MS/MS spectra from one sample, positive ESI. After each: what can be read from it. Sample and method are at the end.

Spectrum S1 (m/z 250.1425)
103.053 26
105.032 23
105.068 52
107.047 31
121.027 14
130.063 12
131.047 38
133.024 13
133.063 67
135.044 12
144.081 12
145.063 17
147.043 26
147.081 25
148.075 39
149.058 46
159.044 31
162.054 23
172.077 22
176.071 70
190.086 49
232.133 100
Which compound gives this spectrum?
Composition C14H20NO3+; not identified further. RT 5.0 min.
Fragment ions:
232.133 C14H18NO2+
190.086 C11H12NO2+
162.054 C9H8NO2+
149.058 C9H9O2+
148.075 C9H10NO+
147.081 C10H11O+
147.043 C9H7O2+
145.063 C10H9O+
135.044 C8H7O2+
133.063 C9H9O+
131.047 C9H7O+
130.063 C9H8N+
121.027 C7H5O2+
107.047 C7H7O+
105.068 C8H9+
105.032 C7H5O+
103.053 C8H7+

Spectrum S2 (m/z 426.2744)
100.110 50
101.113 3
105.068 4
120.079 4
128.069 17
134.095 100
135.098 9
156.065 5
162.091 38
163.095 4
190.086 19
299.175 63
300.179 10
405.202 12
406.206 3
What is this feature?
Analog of xenortide A (CNC(CC(C)C)C(=O)N(C)C(Cc1ccccc1)C(=O)NCCc1ccccc1); mass difference +15.9949, +O. So [M+H]+ of C25H35N3O3. Suggests an extra oxygen (hydroxylated or oxidized form). The scaffold is a hypothesis. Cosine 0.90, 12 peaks. RT 5.9 min.
Fragment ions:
190.086 C11H12NO2+
162.091 C10H12NO+
134.095 C9H12N+
105.068 C8H9+
100.110 C6H14N+

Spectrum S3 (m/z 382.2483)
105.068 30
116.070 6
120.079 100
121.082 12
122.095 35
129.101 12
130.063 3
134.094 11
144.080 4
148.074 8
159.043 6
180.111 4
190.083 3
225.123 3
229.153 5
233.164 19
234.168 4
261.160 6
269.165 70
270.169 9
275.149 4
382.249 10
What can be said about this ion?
Ion C23H32N3O2+, likely [M+H]+ of C23H31N3O2; structure open. RT 6.3 min.
Structure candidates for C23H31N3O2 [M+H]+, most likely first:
CCC(C)C(N)C(=O)NC(Cc1ccccc1)C(=O)NCCc1ccccc1 (in silico): 0.07
CC(C)CC(N)C(=O)NC(Cc1ccccc1)C(=O)NCCc1ccccc1 (in silico): 0.04
something else: 0.89
Fragment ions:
382.249 precursor
269.165 C17H21N2O+
233.164 C14H21N2O+
180.111 C9H14N3O+
159.043 C10H7O2+
148.074 C9H10NO+
134.094 C9H12N+
129.101 C6H13N2O+
122.095 C8H12N+
120.079 C8H10N+
116.070 C5H10NO2+
105.068 C8H9+

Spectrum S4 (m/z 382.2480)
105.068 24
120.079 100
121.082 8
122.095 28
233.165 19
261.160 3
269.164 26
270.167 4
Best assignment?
Ion C23H32N3O2+, likely [M+H]+ of C23H31N3O2; structure open. RT 6.7 min.
Structure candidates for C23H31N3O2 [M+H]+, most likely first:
CCC(C)C(N)C(=O)NC(Cc1ccccc1)C(=O)NCCc1ccccc1 (in silico): 0.07
CC(C)CC(N)C(=O)NC(Cc1ccccc1)C(=O)NCCc1ccccc1 (in silico): 0.04
something else: 0.89
Fragment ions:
269.164 C17H21N2O+
233.165 C14H21N2O+
122.095 C8H12N+
120.079 C8H10N+
105.068 C8H9+

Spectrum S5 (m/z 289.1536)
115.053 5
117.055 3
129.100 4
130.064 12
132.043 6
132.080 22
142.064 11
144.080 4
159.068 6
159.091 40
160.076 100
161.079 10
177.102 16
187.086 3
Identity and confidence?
Ion C16H21N2O3+, likely [M+H]+ of C16H20N2O3; structure open. Class: Indoles and derivatives. RT 6.8 min.
Structure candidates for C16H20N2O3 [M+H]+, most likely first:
N-[2-(5-hydroxy-1H-indol-3-yl)ethyl]-5-oxohexanamide, CC(=O)CCCC(=O)NCCc1c[nH]c2ccc(O)cc12: 0.10
CCC(C)C(=O)C(=O)NCCc1c[nH]c2ccc(O)cc12 (in silico): 0.04
something else: 0.86
Fragment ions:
177.102 C10H13N2O+
160.076 C10H10NO+
159.091 C10H11N2+
144.080 C10H10N+
142.064 C10H8N+
132.080 C9H10N+
132.043 C8H6NO+
130.064 C9H8N+
115.053 C9H7+

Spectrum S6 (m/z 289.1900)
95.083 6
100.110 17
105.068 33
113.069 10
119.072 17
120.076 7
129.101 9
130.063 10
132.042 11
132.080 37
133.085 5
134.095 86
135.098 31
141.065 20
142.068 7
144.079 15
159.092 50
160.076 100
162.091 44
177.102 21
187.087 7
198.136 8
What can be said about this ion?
Ion C17H25N2O2+, likely [M+H]+ of C17H24N2O2; structure open. RT 7.0 min.
Structure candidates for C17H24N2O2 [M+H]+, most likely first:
CC(C)CC1C(=O)N(C)C(Cc2ccccc2)C(=O)N1C: 0.10
CCC(C)C1C(=O)N(C)C(Cc2ccccc2)C(=O)N1C (in silico): 0.04
something else: 0.86
Fragment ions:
177.102 C10H13N2O+
162.091 C10H12NO+
160.076 C10H10NO+
159.092 C10H11N2+
144.079 C10H10N+
141.065 C6H9N2O2+
134.095 C9H12N+
132.080 C9H10N+
132.042 C8H6NO+
130.063 C9H8N+
129.101 C6H13N2O+
113.069 C5H9N2O+
105.068 C8H9+
100.110 C6H14N+
95.083 C7H11+

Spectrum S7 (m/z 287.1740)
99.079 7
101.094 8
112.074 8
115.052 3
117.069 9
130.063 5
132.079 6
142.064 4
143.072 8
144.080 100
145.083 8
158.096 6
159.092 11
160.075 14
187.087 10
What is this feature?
Ion C17H23N2O2+, likely [M+H]+ of C17H22N2O2; structure open. RT 7.4 min.
Structure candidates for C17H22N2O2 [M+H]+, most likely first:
COC(C)(C(=O)NCCc1c[nH]c2ccccc12)C1CC1 (in silico): 0.12
something else: 0.88
Fragment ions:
187.087 C11H11N2O+
160.075 C10H10NO+
159.092 C10H11N2+
158.096 C11H12N+
144.080 C10H10N+
132.079 C9H10N+
130.063 C9H8N+
117.069 C9H9+
112.074 C6H10NO+
101.094 C6H13O+
99.079 C6H11O+

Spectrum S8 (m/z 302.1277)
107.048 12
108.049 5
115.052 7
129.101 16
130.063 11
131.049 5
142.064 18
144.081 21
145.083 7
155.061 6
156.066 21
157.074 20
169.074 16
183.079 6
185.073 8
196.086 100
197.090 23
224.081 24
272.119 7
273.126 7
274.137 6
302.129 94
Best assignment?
Composition C19H16N3O+; not identified further. RT 7.5 min.
Fragment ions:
302.129 precursor
224.081 C13H10N3O+
196.086 C12H10N3+
183.079 C13H11O+
169.074 C11H9N2+
157.074 C10H9N2+
155.061 C10H7N2+
144.081 C10H10N+
142.064 C10H8N+
131.049 C9H7O+
130.063 C9H8N+
115.052 C9H7+
107.048 C7H7O+

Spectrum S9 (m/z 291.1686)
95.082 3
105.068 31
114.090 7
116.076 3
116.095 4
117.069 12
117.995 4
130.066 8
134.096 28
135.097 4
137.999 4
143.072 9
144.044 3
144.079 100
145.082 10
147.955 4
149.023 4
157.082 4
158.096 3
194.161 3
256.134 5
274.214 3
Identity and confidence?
Ion C16H23N2O3+, likely [M+H]+ of C16H22N2O3; structure open. Class: Indoles and derivatives. RT 7.8 min.
Fragment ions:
144.079 C10H10N+
134.096 C9H12N+
130.066 C9H8N+
117.069 C9H9+
114.090 C6H12NO+
105.068 C8H9+

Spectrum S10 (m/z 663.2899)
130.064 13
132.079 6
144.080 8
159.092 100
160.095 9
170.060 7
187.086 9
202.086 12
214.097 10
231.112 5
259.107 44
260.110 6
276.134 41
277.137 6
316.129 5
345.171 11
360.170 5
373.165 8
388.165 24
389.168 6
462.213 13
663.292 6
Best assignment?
[M+H]+, C37H38N6O6, CC1OC(=O)CCNC(=O)C(Cc2c[nH]c3ccccc23)NC(=O)C(Cc2c[nH]c3ccccc23)NC(=O)C1NC(=O)Cc1ccccc1, Xenematide A [level 2]. RT 7.9 min.
Fragment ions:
663.292 precursor
202.086 C12H12NO2+
187.086 C11H11N2O+
170.060 C11H8NO+
159.092 C10H11N2+ tryptophan immonium
144.080 C10H10N+
132.079 C9H10N+ (piece *Cc1c[nH]c2ccccc12)
130.064 C9H8N+ indolylmethyl (quinolinium)

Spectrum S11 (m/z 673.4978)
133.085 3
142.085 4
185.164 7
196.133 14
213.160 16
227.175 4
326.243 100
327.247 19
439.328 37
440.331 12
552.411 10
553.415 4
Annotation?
Ion C37H65N6O5+, likely [M+H]+ of C37H64N6O5; structure open. Class: Carboxylic acids and derivatives. RT 8.0 min.
Structure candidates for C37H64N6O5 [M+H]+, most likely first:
CNC(C(=O)NC(C(=O)N(C)C(C(=O)N(C)C(C(=O)N(C)C(C(=O)NCCc1ccccc1)C(C)C)C(C)C)C(C)C)C(C)C)C(C)C: 0.50
something else: 0.50
Fragment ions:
196.133 C11H18NO2+
185.164 C10H21N2O+

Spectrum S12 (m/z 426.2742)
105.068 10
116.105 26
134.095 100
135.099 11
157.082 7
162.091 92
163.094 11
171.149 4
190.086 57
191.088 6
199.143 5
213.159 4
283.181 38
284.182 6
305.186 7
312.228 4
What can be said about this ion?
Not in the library, but it fragments like xenortide A (CNC(CC(C)C)C(=O)N(C)C(Cc1ccccc1)C(=O)NCCc1ccccc1) offset by +15.9949 = +O. So [M+H]+ of C25H35N3O3. Probably an extra oxygen (hydroxylated or oxidized form); the site is not known. The formula is firmer than the structure. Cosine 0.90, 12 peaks. RT 8.4 min.
Fragment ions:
283.181 C18H23N2O+
190.086 C11H12NO2+
162.091 C10H12NO+
134.095 C9H12N+
116.105 C6H14NO+
105.068 C8H9+

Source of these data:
Organism: Xenorhabdus
MS platform: impact
Preparation in this study: Bacterial culture extracts analysed by UPLC-HRMS on a Bruker impact QTOF instrument.
Study: Xenorhabdus Photorhabdus GoetheUni
